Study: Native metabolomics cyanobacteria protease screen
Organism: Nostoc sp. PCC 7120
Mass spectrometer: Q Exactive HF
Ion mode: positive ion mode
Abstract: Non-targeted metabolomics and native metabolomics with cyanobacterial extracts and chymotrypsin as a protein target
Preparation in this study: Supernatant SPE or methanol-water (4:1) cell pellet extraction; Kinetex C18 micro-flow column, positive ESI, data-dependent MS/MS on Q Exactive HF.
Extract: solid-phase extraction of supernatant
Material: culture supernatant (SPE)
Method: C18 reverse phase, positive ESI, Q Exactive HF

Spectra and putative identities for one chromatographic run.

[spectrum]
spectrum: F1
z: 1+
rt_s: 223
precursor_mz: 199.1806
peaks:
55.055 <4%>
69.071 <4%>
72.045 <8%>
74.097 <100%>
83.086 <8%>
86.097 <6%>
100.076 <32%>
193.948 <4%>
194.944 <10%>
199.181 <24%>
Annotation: Peaks explained: 100.076 C5H10NO+, 83.086 C6H11+, 74.097 C4H12N+, 72.045 C3H6NO+. C11H23N2O+; most likely C11H22N2O as [M+H]+. No structure assigned. Estimated probability 0.95.
Ranked candidates for C11H22N2O [M+H]+: 3-cyclohexyl-1,1-diethylurea, CCN(CC)C(=O)NC1CCCCC1, p=20%; something else, p=80%

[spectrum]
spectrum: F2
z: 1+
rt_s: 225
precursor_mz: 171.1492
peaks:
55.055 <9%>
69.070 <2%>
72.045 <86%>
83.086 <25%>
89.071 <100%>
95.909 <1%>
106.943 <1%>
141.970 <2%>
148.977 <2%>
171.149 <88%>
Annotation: Fragments: 89.071 C3H9N2O+, 83.086 C6H11+, 72.045 C3H6NO+. C9H19N2O+; most likely C9H18N2O as [M+H]+. No structure assigned. Estimated probability 0.91.
Ranked candidates for C9H18N2O [M+H]+: 3-Cyclohexyl-1,1-dimethylurea, CN(C)C(=O)NC1CCCCC1, p=28%; something else, p=72%

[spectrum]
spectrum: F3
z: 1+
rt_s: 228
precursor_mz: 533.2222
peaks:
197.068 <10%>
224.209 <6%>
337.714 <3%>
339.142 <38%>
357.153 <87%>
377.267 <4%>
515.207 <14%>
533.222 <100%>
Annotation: Not annotated.

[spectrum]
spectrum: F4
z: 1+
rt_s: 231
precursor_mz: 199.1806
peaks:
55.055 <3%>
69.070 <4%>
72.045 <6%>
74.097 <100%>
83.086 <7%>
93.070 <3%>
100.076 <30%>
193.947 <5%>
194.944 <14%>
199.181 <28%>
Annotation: Fragment formulas: 100.076 C5H10NO+, 83.086 C6H11+, 74.097 C4H12N+. C11H23N2O+; most likely C11H22N2O as [M+H]+. No structure assigned. Estimated probability 0.95.
Ranked candidates for C11H22N2O [M+H]+: 3-cyclohexyl-1,1-diethylurea, CCN(CC)C(=O)NC1CCCCC1, p=20%; something else, p=80%

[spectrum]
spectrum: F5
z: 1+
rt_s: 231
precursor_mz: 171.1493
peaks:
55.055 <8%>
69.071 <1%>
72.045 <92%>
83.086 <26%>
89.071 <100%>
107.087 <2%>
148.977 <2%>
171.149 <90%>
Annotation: Fragments: 89.071 C3H9N2O+, 72.045 C3H6NO+. C9H19N2O+; most likely C9H18N2O as [M+H]+. No structure assigned. Estimated probability 0.91.
Ranked candidates for C9H18N2O [M+H]+: 3-Cyclohexyl-1,1-dimethylurea, CN(C)C(=O)NC1CCCCC1, p=28%; something else, p=72%

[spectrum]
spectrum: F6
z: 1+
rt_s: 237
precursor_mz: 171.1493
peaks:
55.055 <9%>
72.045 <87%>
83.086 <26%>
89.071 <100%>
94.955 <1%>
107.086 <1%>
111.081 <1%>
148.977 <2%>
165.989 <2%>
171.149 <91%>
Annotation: Fragments: 89.071 C3H9N2O+, 83.086 C6H11+, 72.045 C3H6NO+. C9H19N2O+; most likely C9H18N2O as [M+H]+. No structure assigned. Estimated probability 0.91.
Ranked candidates for C9H18N2O [M+H]+: 3-Cyclohexyl-1,1-dimethylurea, CN(C)C(=O)NC1CCCCC1, p=28%; something else, p=72%

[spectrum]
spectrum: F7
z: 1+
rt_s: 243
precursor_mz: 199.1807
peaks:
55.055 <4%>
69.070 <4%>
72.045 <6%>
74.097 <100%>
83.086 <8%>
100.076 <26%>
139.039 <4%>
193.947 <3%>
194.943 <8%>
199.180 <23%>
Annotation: Fragment formulas: 100.076 C5H10NO+, 83.086 C6H11+, 74.097 C4H12N+, 72.045 C3H6NO+, 69.070 C5H9+. C11H23N2O+; most likely C11H22N2O as [M+H]+. No structure assigned. Estimated probability 0.95.
Ranked candidates for C11H22N2O [M+H]+: 3-cyclohexyl-1,1-diethylurea, CCN(CC)C(=O)NC1CCCCC1, p=20%; something else, p=80%

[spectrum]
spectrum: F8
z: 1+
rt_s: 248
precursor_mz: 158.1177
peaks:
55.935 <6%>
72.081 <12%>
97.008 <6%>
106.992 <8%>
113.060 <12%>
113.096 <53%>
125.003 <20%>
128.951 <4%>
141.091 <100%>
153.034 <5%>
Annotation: Assigned ions: 141.091 C8H13O2+, 113.096 C7H13O+, 113.060 C6H9O2+. The ion is C8H16NO2+. Estimated probability 0.99.

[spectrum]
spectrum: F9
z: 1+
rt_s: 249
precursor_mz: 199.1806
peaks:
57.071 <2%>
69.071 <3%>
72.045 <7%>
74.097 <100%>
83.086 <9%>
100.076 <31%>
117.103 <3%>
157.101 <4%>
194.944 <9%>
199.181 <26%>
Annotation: Peaks explained: 100.076 C5H10NO+, 83.086 C6H11+, 74.097 C4H12N+, 72.045 C3H6NO+. C11H23N2O+; most likely C11H22N2O as [M+H]+. No structure assigned. Likely class: Organic carbonic acids and derivatives. Estimated probability 0.95.
Ranked candidates for C11H22N2O [M+H]+: 3-cyclohexyl-1,1-diethylurea, CCN(CC)C(=O)NC1CCCCC1, p=20%; something else, p=80%

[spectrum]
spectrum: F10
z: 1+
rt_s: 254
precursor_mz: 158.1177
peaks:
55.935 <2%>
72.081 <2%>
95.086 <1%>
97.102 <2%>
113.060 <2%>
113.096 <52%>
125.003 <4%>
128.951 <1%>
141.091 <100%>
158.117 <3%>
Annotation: Peaks explained: 141.091 C8H13O2+, 113.096 C7H13O+. The ion is C8H16NO2+. Estimated probability 0.99.

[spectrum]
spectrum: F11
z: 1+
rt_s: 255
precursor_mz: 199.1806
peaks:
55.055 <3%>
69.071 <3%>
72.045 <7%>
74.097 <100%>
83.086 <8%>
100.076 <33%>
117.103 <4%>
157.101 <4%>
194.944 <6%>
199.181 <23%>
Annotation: Main product ions: 100.076 C5H10NO+, 83.086 C6H11+, 74.097 C4H12N+, 72.045 C3H6NO+. C11H23N2O+; most likely C11H22N2O as [M+H]+. No structure assigned. Likely class: Organic carbonic acids and derivatives. Estimated probability 0.95.
Ranked candidates for C11H22N2O [M+H]+: 3-cyclohexyl-1,1-diethylurea, CCN(CC)C(=O)NC1CCCCC1, p=20%; something else, p=80%

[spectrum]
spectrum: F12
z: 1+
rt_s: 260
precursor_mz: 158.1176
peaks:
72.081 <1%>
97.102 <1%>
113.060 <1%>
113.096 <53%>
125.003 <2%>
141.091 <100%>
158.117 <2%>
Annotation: Fragment formulas: 141.091 C8H13O2+, 113.096 C7H13O+. The ion is C8H16NO2+. Estimated probability 0.99.

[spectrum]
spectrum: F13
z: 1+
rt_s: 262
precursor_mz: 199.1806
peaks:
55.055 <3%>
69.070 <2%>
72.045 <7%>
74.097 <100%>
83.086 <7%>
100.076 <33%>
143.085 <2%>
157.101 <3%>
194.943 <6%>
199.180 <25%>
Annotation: Main product ions: 100.076 C5H10NO+, 83.086 C6H11+, 74.097 C4H12N+, 72.045 C3H6NO+. C11H23N2O+; most likely C11H22N2O as [M+H]+. No structure assigned. Likely class: Organic carbonic acids and derivatives. Estimated probability 0.96.
Ranked candidates for C11H22N2O [M+H]+: 3-cyclohexyl-1,1-diethylurea, CCN(CC)C(=O)NC1CCCCC1, p=20%; something else, p=80%

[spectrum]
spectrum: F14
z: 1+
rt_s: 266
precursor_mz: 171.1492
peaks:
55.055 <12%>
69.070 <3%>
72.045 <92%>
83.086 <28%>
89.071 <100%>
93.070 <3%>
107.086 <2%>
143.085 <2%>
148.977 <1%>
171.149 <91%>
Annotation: Peaks explained: 89.071 C3H9N2O+, 83.086 C6H11+, 72.045 C3H6NO+, 55.055 C4H7+. C9H19N2O+; most likely C9H18N2O as [M+H]+. No structure assigned. Estimated probability 0.90.
Ranked candidates for C9H18N2O [M+H]+: 3-Cyclohexyl-1,1-dimethylurea, CN(C)C(=O)NC1CCCCC1, p=28%; something else, p=72%

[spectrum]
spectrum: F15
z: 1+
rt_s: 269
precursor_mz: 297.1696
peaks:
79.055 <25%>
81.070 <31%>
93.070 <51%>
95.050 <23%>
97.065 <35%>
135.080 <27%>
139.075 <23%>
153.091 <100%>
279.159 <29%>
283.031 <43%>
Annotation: Fragment formulas: 279.159 C16H23O4+, 153.091 C9H13O2+, 135.080 C9H11O+, 97.065 C6H9O+, 93.070 C7H9+, 81.070 C6H9+. The ion is C16H25O5+. Estimated probability 0.95.

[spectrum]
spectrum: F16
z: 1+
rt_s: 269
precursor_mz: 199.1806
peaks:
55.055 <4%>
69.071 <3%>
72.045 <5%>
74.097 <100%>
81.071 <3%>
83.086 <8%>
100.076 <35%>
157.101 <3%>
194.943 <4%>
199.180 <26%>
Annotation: Peaks explained: 100.076 C5H10NO+, 83.086 C6H11+, 74.097 C4H12N+. C11H23N2O+; most likely C11H22N2O as [M+H]+. No structure assigned. Estimated probability 0.96.
Ranked candidates for C11H22N2O [M+H]+: 3-cyclohexyl-1,1-diethylurea, CCN(CC)C(=O)NC1CCCCC1, p=20%; something else, p=80%

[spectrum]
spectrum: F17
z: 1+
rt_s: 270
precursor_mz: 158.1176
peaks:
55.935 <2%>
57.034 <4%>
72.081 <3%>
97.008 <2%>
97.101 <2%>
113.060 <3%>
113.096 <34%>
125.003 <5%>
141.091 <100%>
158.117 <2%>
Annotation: Peaks explained: 141.091 C8H13O2+, 113.096 C7H13O+. The ion is C8H16NO2+. Estimated probability 0.99.

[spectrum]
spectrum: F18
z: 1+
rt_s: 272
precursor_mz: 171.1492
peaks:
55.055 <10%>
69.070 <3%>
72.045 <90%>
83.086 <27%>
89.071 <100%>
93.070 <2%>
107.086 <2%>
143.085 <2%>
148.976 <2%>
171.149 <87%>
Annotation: Fragment formulas: 89.071 C3H9N2O+, 72.045 C3H6NO+. C9H19N2O+; most likely C9H18N2O as [M+H]+. No structure assigned. Estimated probability 0.90.
Ranked candidates for C9H18N2O [M+H]+: 3-Cyclohexyl-1,1-dimethylurea, CN(C)C(=O)NC1CCCCC1, p=28%; something else, p=72%

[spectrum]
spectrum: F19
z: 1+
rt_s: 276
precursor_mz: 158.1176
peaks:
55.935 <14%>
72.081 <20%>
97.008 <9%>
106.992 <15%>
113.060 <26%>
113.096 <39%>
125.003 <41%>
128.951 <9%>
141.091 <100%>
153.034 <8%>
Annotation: Fragments: 141.091 C8H13O2+, 113.096 C7H13O+. The ion is C8H16NO2+. Estimated probability 0.99.

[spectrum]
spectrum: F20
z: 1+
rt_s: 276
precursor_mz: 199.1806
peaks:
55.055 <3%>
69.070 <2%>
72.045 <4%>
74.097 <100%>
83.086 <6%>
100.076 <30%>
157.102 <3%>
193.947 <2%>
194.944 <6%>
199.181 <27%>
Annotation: C11H23N2O+; most likely C11H22N2O as [M+H]+. No structure assigned. Likely class: Organic carbonic acids and derivatives. Estimated probability 0.95.
Ranked candidates for C11H22N2O [M+H]+: 3-cyclohexyl-1,1-diethylurea, CCN(CC)C(=O)NC1CCCCC1, p=20%; something else, p=80%

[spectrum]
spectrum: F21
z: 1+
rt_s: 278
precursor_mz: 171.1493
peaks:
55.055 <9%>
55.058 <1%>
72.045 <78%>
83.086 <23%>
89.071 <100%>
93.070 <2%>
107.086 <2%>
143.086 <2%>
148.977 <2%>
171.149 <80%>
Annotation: Main product ions: 89.071 C3H9N2O+, 83.086 C6H11+, 72.045 C3H6NO+. C9H19N2O+; most likely C9H18N2O as [M+H]+. No structure assigned. Estimated probability 0.90.
Ranked candidates for C9H18N2O [M+H]+: 3-Cyclohexyl-1,1-dimethylurea, CN(C)C(=O)NC1CCCCC1, p=28%; something else, p=72%

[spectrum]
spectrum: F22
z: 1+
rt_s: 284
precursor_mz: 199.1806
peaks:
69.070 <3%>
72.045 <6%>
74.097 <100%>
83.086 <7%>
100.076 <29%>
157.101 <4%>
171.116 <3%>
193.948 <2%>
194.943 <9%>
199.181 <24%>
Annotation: Assigned ions: 100.076 C5H10NO+, 83.086 C6H11+, 74.097 C4H12N+. C11H23N2O+; most likely C11H22N2O as [M+H]+. No structure assigned. Estimated probability 0.95.
Ranked candidates for C11H22N2O [M+H]+: 3-cyclohexyl-1,1-diethylurea, CCN(CC)C(=O)NC1CCCCC1, p=20%; something else, p=80%

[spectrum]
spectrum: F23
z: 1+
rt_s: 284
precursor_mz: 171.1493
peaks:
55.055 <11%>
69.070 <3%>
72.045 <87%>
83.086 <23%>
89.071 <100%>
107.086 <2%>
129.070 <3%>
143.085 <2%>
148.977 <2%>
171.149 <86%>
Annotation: Fragment formulas: 89.071 C3H9N2O+, 83.086 C6H11+, 72.045 C3H6NO+, 55.055 C4H7+. C9H19N2O+; most likely C9H18N2O as [M+H]+. No structure assigned. Estimated probability 0.90.
Ranked candidates for C9H18N2O [M+H]+: 3-Cyclohexyl-1,1-dimethylurea, CN(C)C(=O)NC1CCCCC1, p=28%; something else, p=72%

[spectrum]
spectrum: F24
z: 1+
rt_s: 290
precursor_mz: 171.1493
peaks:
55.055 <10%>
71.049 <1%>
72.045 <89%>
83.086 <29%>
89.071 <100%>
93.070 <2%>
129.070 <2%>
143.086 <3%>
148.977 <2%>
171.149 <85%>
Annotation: Peaks explained: 89.071 C3H9N2O+, 72.045 C3H6NO+. C9H19N2O+; most likely C9H18N2O as [M+H]+. No structure assigned. Estimated probability 0.90.
Ranked candidates for C9H18N2O [M+H]+: 3-Cyclohexyl-1,1-dimethylurea, CN(C)C(=O)NC1CCCCC1, p=28%; something else, p=72%

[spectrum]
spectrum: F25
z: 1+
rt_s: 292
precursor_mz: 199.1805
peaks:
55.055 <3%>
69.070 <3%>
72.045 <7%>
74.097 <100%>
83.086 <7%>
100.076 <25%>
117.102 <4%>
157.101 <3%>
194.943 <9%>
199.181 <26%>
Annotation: C11H23N2O+; most likely C11H22N2O as [M+H]+. No structure assigned. Estimated probability 0.95.
Ranked candidates for C11H22N2O [M+H]+: 3-cyclohexyl-1,1-diethylurea, CCN(CC)C(=O)NC1CCCCC1, p=20%; something else, p=80%

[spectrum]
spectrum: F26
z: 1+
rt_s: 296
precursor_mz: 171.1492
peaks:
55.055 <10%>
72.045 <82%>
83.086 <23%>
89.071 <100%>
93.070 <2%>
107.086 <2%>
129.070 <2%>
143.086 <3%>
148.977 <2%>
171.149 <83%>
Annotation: Peaks explained: 89.071 C3H9N2O+, 83.086 C6H11+, 72.045 C3H6NO+, 55.055 C4H7+. C9H19N2O+; most likely C9H18N2O as [M+H]+. No structure assigned. Estimated probability 0.91.
Ranked candidates for C9H18N2O [M+H]+: 3-Cyclohexyl-1,1-dimethylurea, CN(C)C(=O)NC1CCCCC1, p=28%; something else, p=72%

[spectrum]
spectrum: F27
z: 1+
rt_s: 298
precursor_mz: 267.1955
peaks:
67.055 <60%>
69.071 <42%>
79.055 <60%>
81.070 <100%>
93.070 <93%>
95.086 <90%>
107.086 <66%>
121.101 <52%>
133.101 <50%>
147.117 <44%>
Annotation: Fragment formulas: 93.070 C7H9+, 81.070 C6H9+. The ion is C16H27O3+. Estimated probability 1.00.

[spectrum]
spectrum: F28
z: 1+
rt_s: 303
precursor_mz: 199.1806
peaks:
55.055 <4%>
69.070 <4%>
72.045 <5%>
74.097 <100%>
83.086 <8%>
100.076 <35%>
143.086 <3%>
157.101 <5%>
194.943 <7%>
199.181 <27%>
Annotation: C11H23N2O+; most likely C11H22N2O as [M+H]+. No structure assigned. Estimated probability 0.94.
Ranked candidates for C11H22N2O [M+H]+: 3-cyclohexyl-1,1-diethylurea, CCN(CC)C(=O)NC1CCCCC1, p=20%; something else, p=80%

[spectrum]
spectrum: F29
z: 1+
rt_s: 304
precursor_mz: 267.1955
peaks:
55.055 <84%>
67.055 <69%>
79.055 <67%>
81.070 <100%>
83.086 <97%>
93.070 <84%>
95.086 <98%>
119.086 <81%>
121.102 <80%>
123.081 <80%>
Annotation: Fragment formulas: 95.086 C7H11+, 81.070 C6H9+. The ion is C16H27O3+. Estimated probability 1.00.

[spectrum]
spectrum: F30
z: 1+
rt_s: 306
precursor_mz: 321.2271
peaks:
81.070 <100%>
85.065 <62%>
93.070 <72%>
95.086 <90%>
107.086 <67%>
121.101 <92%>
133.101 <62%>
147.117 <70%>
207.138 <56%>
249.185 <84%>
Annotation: Assigned ions: 121.101 C9H13+, 95.086 C7H11+, 81.070 C6H9+. C16H33O6+; most likely C16H32O6 as [M+H]+. No structure assigned. Estimated probability 0.94.

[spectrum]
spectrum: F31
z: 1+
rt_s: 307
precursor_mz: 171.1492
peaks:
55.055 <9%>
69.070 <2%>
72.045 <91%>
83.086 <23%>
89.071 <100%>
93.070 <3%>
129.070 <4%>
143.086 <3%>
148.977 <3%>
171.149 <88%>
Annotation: Fragments: 89.071 C3H9N2O+, 83.086 C6H11+, 72.045 C3H6NO+, 55.055 C4H7+. C9H19N2O+; most likely C9H18N2O as [M+H]+. No structure assigned. Estimated probability 0.90.
Ranked candidates for C9H18N2O [M+H]+: 3-Cyclohexyl-1,1-dimethylurea, CN(C)C(=O)NC1CCCCC1, p=28%; something else, p=72%

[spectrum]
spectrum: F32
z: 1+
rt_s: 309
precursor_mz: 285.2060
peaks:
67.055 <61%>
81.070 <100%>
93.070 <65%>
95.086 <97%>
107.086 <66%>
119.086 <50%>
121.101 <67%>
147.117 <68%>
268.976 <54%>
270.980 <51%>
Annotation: Assigned ions: 147.117 C11H15+, 95.086 C7H11+, 81.070 C6H9+. The ion is C16H29O4+. Estimated probability 1.00.

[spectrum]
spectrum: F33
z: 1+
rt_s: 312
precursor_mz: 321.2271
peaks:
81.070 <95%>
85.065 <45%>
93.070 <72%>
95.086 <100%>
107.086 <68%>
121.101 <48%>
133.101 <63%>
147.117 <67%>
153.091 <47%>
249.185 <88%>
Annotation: Fragments: 249.185 C16H25O2+, 95.086 C7H11+, 81.070 C6H9+. C16H33O6+; most likely C16H32O6 as [M+H]+. No structure assigned. Estimated probability 0.94.

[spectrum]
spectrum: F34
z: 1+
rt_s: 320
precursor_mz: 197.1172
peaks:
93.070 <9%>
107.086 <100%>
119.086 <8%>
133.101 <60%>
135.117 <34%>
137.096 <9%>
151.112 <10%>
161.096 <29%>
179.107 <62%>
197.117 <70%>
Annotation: Fragment formulas: 179.107 C11H15O2+, 107.086 C8H11+. Neutral formula C11H16O3 ([M+H]+); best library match Loliolide, SMILES CC1(C)CC(O)CC2(C)OC(=O)C=C12.

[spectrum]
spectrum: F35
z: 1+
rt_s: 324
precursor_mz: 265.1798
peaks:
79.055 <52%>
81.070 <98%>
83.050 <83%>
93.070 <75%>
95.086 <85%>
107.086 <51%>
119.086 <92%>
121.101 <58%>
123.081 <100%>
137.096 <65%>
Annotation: Assigned ions: 123.081 C8H11O+, 81.070 C6H9+. The ion is C16H25O3+. Estimated probability 1.00.

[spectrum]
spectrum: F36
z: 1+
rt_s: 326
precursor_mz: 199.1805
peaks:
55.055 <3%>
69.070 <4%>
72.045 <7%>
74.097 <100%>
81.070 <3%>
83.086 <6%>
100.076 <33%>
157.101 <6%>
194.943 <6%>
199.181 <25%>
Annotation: Assigned ions: 100.076 C5H10NO+, 74.097 C4H12N+, 72.045 C3H6NO+. C11H23N2O+; most likely C11H22N2O as [M+H]+. No structure assigned. Likely class: Organic carbonic acids and derivatives. Estimated probability 0.95.
Ranked candidates for C11H22N2O [M+H]+: 3-cyclohexyl-1,1-diethylurea, CCN(CC)C(=O)NC1CCCCC1, p=20%; something else, p=80%

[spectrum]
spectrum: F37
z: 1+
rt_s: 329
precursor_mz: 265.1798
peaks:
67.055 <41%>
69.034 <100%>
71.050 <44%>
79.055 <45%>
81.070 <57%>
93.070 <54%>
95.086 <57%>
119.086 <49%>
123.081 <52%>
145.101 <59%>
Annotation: Fragment formulas: 145.101 C11H13+, 95.086 C7H11+, 81.070 C6H9+, 69.034 C4H5O+. The ion is C16H25O3+. Estimated probability 1.00.

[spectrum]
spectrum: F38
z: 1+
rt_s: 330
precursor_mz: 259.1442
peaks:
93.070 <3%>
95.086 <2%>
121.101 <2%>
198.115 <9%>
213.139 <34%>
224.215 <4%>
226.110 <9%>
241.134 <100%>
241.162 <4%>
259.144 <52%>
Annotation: Fragments: 241.134 C15H17N2O+, 213.139 C14H17N2+. C15H19N2O2+; most likely C15H18N2O2 as [M+H]+. No structure assigned. Estimated probability 0.90.
